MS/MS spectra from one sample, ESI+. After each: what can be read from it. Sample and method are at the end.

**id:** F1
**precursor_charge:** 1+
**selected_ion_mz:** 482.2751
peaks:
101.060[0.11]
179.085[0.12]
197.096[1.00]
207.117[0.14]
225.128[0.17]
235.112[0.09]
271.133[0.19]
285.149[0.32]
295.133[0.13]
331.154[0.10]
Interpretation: Ion C25H40NO8+, likely [M+NH4]+ of C25H36O8; structure open. Eluted at 558 s.
Fragment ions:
- 235.112 C17H15O+
- 225.128 C16H17O+
- 207.117 C16H15+
- 197.096 C14H13O+
- 179.085 C14H11+
- 101.060 C5H9O2+

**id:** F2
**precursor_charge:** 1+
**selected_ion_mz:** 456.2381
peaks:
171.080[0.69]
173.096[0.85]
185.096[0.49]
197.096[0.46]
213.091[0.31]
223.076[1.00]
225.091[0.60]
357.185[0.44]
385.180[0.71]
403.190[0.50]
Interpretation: Ion C26H34NO6+, likely [M+NH4]+ of C26H30O6; structure open. Eluted at 562 s.
Fragment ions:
- 403.190 C26H27O4+ (loss of 2 H2O + NH3)
- 385.180 C26H25O3+ (loss of H9NO3)
- 357.185 C25H25O2+ (loss of CH9NO4)
- 225.091 C15H13O2+
- 223.076 C15H11O2+
- 213.091 C14H13O2+
- 197.096 C14H13O+
- 185.096 C13H13O+
- 173.096 C12H13O+
- 171.080 C12H11O+

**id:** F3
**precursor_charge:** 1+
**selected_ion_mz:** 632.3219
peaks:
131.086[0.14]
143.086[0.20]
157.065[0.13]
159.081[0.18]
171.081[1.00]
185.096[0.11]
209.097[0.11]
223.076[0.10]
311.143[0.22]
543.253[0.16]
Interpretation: Ion C37H46NO8+, likely [M+NH4]+ of C37H42O8; structure open. Eluted at 565 s.
Fragment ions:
- 543.253 C37H35O4+ (loss of H11NO4)
- 311.143 C23H19O+
- 223.076 C15H11O2+
- 209.097 C15H13O+
- 185.096 C13H13O+
- 171.081 C12H11O+
- 159.081 C11H11O+
- 157.065 C11H9O+
- 143.086 C11H11+
- 131.086 C10H11+

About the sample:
Source given for the study: environmental samples
MS platform: Q Exactive
Study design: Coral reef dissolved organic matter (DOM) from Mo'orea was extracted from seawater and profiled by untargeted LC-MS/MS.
Method: Q Exactive LC-MS/MS, PPL extract
Material: seawater DOM (PPL extract)
Setting: coral reef, Mo'orea
Title: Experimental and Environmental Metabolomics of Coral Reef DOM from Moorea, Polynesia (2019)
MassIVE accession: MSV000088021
